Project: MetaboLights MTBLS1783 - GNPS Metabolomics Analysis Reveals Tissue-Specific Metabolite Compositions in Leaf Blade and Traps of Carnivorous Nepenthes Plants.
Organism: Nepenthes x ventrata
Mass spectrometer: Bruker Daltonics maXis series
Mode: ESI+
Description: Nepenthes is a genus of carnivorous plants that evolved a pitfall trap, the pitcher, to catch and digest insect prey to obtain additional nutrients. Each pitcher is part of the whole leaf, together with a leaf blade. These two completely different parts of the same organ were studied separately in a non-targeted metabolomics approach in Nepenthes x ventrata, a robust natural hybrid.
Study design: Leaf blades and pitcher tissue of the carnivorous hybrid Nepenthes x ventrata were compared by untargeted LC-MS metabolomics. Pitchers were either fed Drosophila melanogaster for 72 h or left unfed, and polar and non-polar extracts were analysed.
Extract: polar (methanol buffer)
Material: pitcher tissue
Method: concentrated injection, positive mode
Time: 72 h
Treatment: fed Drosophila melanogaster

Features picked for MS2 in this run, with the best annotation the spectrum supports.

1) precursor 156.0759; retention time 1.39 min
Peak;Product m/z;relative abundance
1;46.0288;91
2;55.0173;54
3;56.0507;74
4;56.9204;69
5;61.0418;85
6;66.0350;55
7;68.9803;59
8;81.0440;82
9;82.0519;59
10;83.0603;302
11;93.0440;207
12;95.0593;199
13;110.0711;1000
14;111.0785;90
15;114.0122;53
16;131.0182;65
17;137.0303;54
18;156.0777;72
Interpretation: Level 3: C6H9N3O2 | [M+H]+ | histidine or isomer | NC(Cc1c[nH]cn1)C(=O)O. Compound class: Carboxylic acids and derivatives.
Peak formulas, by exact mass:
156.0777 C6H10N3O2+ precursor
110.0711 C5H8N3+
95.0593 C5H7N2+
93.0440 C5H5N2+
83.0603 C4H7N2+
81.0440 C4H5N2+

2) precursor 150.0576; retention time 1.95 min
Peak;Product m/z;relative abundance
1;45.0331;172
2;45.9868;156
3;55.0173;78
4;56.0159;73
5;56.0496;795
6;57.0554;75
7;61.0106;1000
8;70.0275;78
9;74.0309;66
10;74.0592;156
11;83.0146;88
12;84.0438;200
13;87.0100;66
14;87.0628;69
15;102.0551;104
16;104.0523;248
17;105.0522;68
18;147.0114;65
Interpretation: Ion C5H12NO2S+, likely [M+H]+ of C5H11NO2S; structure open. (p = 0.89).
Possible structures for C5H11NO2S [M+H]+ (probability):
0.39 Methionine, CSCCC(N)C(=O)O
0.61 something else
Peak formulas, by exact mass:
104.0523 C4H10NS+
102.0551 C4H8NO2+
84.0438 C4H6NO+
74.0592 C3H8NO+
70.0275 C3H4NO+
61.0106 C2H5S+
56.0496 C3H6N+
55.0173 C3H3O+
45.0331 C2H5O+

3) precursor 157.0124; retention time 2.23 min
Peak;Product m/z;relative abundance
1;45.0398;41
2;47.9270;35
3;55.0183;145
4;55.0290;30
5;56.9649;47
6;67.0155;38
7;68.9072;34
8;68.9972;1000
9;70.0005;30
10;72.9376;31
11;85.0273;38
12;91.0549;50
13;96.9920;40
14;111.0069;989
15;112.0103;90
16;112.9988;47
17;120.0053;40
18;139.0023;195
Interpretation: The ion is C6H5O5+. (p = 1.00).
Peak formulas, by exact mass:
111.0069 C5H3O3+
68.9972 C3HO2+
55.0183 C3H3O+

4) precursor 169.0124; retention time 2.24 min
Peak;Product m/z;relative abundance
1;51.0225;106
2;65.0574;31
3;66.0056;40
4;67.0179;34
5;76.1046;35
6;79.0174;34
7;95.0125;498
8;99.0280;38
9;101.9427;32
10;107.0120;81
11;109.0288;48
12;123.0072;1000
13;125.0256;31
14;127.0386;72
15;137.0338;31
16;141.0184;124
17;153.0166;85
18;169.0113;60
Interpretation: The ion is C7H5O5+. (p = 1.00).
Peak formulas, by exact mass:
169.0113 C7H5O5+ precursor
141.0184 C6H5O4+
95.0125 C5H3O2+
51.0225 C4H3+

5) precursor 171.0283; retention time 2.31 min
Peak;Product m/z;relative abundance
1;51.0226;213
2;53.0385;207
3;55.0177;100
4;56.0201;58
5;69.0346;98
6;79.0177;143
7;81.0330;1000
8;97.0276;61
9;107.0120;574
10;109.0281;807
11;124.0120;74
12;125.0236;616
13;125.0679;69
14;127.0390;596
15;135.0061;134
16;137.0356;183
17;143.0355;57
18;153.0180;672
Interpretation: C7H6O5, [M+H]+: Gallic acid or an isomer (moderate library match). O=C(O)c1cc(O)c(O)c(O)c1. Belongs to Benzenoids / Benzene and substituted derivatives.
Peak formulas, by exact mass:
153.0180 C7H5O4+
127.0390 C6H7O3+
125.0236 C6H5O3+
109.0281 C6H5O2+
97.0276 C5H5O2+
81.0330 C5H5O+
55.0177 C3H3O+
53.0385 C4H5+

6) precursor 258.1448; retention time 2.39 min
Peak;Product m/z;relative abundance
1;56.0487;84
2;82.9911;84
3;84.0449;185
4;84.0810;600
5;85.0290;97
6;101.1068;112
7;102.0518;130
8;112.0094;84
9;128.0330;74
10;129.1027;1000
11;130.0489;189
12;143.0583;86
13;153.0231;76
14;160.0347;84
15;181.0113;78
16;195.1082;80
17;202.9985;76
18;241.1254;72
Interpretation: The ion is C11H20N3O4+. Likely class: Carboxylic acids and derivatives. (p = 1.00).
Possible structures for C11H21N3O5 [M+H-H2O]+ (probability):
0.13 gamma-Glutamyllysine, NCCCCC(NC(=O)CCC(N)C(=O)O)C(=O)O
0.87 something else
Peak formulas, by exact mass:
160.0347 C4H6N3O4+
130.0489 C5H8NO3+
129.1027 C6H13N2O+
128.0330 C5H6NO3+
101.1068 C5H13N2+
85.0290 C4H5O2+
84.0810 C5H10N+
84.0449 C4H6NO+
56.0487 C3H6N+

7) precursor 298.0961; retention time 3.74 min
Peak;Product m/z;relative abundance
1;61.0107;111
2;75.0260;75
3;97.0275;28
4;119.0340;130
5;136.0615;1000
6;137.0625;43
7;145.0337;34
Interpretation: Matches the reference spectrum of 5'-methylthioadenosine. Formula C11H15N5O3S, ion [M+H]+, structure CSCC1OC(n2cnc3c(N)ncnc32)C(O)C1O. (Nucleosides, nucleotides, and analogues / 5-deoxyribonucleosides).
Peak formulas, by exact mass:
136.0615 C5H6N5+ protonated adenine
119.0340 C5H3N4+
97.0275 C5H5O2+
75.0260 C3H7S+
61.0107 C2H5S+

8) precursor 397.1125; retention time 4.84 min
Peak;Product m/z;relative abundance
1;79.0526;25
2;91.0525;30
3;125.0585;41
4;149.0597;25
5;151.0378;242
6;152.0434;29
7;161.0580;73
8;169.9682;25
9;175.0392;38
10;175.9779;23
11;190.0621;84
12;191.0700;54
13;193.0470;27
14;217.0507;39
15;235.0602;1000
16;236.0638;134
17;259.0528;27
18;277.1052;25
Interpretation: Ion C18H21O10+, likely [M+H]+ of C18H20O10; structure open. (p = 0.95).
Possible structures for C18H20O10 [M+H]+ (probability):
0.09 Cc1cc(OC2OC(CO)C(O)C(O)C2O)cc2oc(CC(=O)O)cc(=O)c12 (in silico)
0.03 Cc1cc(O)cc2oc(CC(=O)OC3OC(CO)C(O)C(O)C3O)cc(=O)c12 (in silico)
0.88 something else
Peak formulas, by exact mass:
235.0602 C12H11O5+
191.0700 C11H11O3+
151.0378 C8H7O3+
125.0585 C7H9O2+

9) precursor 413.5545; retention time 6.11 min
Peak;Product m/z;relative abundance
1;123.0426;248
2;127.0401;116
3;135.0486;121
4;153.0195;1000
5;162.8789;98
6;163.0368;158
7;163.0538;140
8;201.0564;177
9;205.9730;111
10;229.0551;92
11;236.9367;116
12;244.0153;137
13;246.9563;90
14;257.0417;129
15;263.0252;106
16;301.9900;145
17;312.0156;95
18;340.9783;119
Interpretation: Unknown.

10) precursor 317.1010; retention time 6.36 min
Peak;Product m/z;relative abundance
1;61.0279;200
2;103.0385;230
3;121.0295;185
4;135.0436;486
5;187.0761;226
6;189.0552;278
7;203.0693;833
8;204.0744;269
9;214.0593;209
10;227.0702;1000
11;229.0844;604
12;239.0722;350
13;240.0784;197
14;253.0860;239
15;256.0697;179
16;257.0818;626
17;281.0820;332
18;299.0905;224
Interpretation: Ion C17H17O6+, likely [M+H]+ of C17H16O6; structure open. (p = 0.91).
Peak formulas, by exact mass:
299.0905 C17H15O5+
253.0860 C16H13O3+
240.0784 C15H12O3+•
229.0844 C14H13O3+
227.0702 C14H11O3+
203.0693 C12H11O3+
135.0436 C8H7O2+
103.0385 C4H7O3+
61.0279 C2H5O2+

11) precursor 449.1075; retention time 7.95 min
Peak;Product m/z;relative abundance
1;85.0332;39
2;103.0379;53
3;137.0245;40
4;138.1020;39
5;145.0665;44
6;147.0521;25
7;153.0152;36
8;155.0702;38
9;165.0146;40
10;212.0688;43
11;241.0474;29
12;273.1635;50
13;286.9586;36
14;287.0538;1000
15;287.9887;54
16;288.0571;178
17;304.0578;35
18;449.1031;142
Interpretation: The ion is C21H21O11+. Likely class: Flavonoids. (p = 1.00).
Peak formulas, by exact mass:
449.1031 C21H21O11+ precursor
287.0538 C15H11O6+
103.0379 C4H7O3+

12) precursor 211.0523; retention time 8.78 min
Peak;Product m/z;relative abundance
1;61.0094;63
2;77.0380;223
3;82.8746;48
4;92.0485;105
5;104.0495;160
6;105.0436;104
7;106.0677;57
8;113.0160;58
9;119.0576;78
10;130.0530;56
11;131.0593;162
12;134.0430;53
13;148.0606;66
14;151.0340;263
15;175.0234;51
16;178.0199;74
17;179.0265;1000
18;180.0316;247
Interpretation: Ion C9H11N2O2S+, likely [M+H]+ of C9H10N2O2S; structure open. (p = 0.95).
Peak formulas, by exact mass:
179.0265 C8H7N2OS+
131.0593 C8H7N2+
113.0160 C4H5N2S+
105.0436 C6H5N2+
104.0495 C7H6N+
92.0485 C6H6N+
77.0380 C6H5+

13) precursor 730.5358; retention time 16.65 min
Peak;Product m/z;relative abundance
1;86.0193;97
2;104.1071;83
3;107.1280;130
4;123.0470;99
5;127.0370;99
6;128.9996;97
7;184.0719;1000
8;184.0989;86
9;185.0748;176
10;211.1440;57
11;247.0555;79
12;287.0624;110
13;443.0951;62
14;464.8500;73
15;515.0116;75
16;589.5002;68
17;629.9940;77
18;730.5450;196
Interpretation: phosphatidylcholine; PC 32:2; C40H76NO8P; [M+H]+. Only the total of carbons and double bonds is known.
Peak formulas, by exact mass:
247.0555 C6H16O8P+
211.1440 C9H24O3P+
184.0719 C5H15NO4P+
104.1071 C5H14NO+

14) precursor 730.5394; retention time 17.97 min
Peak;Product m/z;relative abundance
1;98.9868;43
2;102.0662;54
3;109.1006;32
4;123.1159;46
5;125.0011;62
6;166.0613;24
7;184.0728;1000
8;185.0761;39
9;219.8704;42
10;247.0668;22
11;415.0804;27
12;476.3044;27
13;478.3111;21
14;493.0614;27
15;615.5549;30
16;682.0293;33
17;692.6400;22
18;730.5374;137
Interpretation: Fragments are those of a phosphatidylcholine. Mass fits PC 32:2, C40H76NO8P, as [M+H]+.
Peak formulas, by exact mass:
730.5374 C40H77NO8P+ precursor
184.0728 C5H15NO4P+
123.1159 C9H15+

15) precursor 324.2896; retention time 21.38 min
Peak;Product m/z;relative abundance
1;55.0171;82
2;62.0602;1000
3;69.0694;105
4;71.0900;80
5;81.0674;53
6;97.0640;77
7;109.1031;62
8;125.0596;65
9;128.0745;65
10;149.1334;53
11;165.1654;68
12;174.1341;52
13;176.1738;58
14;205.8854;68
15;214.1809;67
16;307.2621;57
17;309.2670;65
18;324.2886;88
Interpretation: N-acylethanolamine; NAE 18:2; C20H37NO2; [M+H]+.
Peak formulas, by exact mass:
324.2886 C20H38NO2+ precursor
307.2621 C20H35O2+
125.0596 C7H9O2+
97.0640 C6H9O+
69.0694 C5H9+
62.0602 C2H8NO+
55.0171 C3H3O+

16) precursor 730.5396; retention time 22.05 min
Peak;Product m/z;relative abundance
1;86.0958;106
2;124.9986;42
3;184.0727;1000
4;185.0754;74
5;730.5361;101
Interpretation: The ion is C40H77NO8P+. Likely class: Glycerophospholipids. (p = 1.00).
Peak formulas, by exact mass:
730.5361 C40H77NO8P+ precursor
184.0727 C5H15NO4P+
124.9986 C2H6O4P+
86.0958 C5H12N+

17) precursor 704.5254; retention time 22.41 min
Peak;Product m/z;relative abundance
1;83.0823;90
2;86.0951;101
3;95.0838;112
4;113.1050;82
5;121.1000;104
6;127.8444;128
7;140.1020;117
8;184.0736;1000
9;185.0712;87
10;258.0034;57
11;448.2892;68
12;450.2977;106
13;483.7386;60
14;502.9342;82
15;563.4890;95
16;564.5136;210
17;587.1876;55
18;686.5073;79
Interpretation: Unassigned.

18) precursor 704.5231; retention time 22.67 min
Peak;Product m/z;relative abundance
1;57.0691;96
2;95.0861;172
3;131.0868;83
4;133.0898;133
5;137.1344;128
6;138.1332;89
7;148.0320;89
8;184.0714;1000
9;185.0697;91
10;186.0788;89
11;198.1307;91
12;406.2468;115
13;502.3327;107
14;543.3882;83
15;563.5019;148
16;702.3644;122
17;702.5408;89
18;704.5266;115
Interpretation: Tentative composition C38H75NO8P+. Likely class: Glycerophospholipids. (p = 0.58).
Peak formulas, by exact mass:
704.5266 C38H75NO8P+ precursor
563.5019 C36H67O4+
184.0714 C9H12O4+•
95.0861 C7H11+
57.0691 C4H9+

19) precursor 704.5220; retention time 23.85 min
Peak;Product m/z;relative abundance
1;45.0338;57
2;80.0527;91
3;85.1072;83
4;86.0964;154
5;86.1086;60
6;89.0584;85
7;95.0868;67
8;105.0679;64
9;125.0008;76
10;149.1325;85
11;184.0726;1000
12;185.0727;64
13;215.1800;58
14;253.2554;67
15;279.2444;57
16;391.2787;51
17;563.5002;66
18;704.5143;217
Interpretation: The ion is C38H75NO8P+. Likely class: Glycerophospholipids. (p = 0.99).
Peak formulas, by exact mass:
704.5143 C38H75NO8P+ precursor
563.5002 C36H67O4+
184.0726 C5H15NO4P+
149.1325 C11H17+
86.0964 C5H12N+
45.0338 C2H5O+

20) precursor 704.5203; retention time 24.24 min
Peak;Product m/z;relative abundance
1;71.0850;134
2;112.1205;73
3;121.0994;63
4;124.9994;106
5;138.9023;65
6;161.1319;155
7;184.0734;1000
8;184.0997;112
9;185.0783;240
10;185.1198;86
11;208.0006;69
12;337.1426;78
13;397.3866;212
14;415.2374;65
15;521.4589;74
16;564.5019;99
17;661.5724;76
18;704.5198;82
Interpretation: Lipid: PC 30:1 (C38H74NO8P, [M+H]+).
Peak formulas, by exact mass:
704.5198 C38H75NO8P+ precursor
208.0006 C5H7NO6P+
184.0734 C5H15NO4P+
161.1319 C12H17+
124.9994 C2H6O4P+
71.0850 C5H11+

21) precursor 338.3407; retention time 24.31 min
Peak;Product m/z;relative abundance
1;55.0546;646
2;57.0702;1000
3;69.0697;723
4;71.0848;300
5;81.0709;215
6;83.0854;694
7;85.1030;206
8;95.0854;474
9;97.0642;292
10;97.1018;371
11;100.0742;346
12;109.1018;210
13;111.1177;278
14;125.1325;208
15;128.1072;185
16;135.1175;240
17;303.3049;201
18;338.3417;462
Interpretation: Ion C22H44NO+, likely [M+H]+ of C22H43NO; structure open. Likely class: Fatty Acyls. (p = 0.94).
Peak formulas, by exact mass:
338.3417 C22H44NO+ precursor
303.3049 C22H39+
128.1072 C7H14NO+
125.1325 C9H17+
109.1018 C8H13+
97.1018 C7H13+
97.0642 C6H9O+
95.0854 C7H11+
83.0854 C6H11+
71.0848 C5H11+
69.0697 C5H9+
57.0702 C4H9+
55.0546 C4H7+

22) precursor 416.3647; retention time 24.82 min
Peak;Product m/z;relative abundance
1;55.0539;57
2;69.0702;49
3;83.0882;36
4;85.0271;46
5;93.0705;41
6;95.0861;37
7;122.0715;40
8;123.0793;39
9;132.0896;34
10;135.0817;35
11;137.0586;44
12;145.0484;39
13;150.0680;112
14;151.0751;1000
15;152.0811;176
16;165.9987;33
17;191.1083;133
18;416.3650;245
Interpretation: Unknown.

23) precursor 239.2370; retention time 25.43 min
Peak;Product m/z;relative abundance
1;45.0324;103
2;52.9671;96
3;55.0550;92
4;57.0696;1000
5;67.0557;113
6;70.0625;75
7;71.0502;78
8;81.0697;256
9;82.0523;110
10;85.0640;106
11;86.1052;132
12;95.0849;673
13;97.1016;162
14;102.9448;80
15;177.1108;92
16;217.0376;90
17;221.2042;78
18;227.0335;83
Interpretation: The ion is C16H31O+. (p = 0.99).
Possible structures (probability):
0.07 Palmitic acid, CCCCCCCCCCCCCCCC(=O)O as [M+H-H2O]+
0.04 Hexadec-8-en-2-one, CCCCCCCC=CCCCCCC(C)=O as [M+H]+
0.89 something else
Peak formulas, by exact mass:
97.1016 C7H13+
95.0849 C7H11+
85.0640 C5H9O+
81.0697 C6H9+
57.0696 C4H9+
55.0550 C4H7+
45.0324 C2H5O+

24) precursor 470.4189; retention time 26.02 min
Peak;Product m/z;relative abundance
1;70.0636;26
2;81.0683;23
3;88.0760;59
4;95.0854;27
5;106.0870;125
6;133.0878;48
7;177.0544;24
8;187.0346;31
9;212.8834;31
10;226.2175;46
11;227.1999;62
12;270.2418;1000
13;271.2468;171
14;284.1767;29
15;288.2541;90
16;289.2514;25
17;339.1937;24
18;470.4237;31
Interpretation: Ion C28H56NO4+, likely [M+H]+ of C28H55NO4; structure open. Likely class: Fatty Acyls. (p = 0.92).
Possible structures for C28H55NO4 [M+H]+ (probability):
0.43 2-[dodecanoyl(2-hydroxyethyl)amino]ethyl dodecanoate, CCCCCCCCCCCC(=O)OCCN(CCO)C(=O)CCCCCCCCCCC
0.08 2-(2-dodecanoyloxyethylamino)ethyl dodecanoate, CCCCCCCCCCCC(=O)OCCNCCOC(=O)CCCCCCCCCCC
0.49 something else
Peak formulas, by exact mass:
470.4237 C28H56NO4+ precursor
288.2541 C16H34NO3+
270.2418 C16H32NO2+
227.1999 C14H27O2+
88.0760 C4H10NO+

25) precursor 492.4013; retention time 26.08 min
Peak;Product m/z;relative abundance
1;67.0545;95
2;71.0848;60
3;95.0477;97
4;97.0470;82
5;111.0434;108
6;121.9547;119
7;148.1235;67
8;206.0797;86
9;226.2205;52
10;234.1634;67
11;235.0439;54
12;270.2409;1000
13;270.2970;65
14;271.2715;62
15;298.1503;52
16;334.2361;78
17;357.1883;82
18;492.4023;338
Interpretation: Ion C28H55NNaO4+, likely [M+Na]+ of C28H55NO4; structure open. Likely class: Fatty Acyls. This ion alone may not settle the call. (p = 0.93).
Peak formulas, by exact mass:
492.4023 C28H55NNaO4+ precursor
334.2361 C18H33NNaO3+
270.2409 C16H32NO2+
111.0434 C6H7O2+
71.0848 C5H11+
67.0545 C5H7+

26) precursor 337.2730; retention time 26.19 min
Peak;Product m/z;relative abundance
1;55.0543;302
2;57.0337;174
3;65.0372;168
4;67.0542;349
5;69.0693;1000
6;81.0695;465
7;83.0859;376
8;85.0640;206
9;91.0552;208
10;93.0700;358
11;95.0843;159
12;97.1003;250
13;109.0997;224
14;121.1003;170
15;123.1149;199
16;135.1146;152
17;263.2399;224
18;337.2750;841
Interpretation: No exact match. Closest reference: MG 18:1 ([M+H-H2O]+ 339.2894), shifted by -2.0157 (-H2). 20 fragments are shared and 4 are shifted. Ion formula C21H37O3+. Treat the relationship as a lead only.
Peak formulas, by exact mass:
337.2750 C21H37O3+ precursor
121.1003 C9H13+
97.1003 C7H13+
95.0843 C7H11+
93.0700 C7H9+
85.0640 C5H9O+
83.0859 C6H11+
81.0695 C6H9+
69.0693 C5H9+
67.0542 C5H7+
57.0337 C3H5O+
55.0543 C4H7+
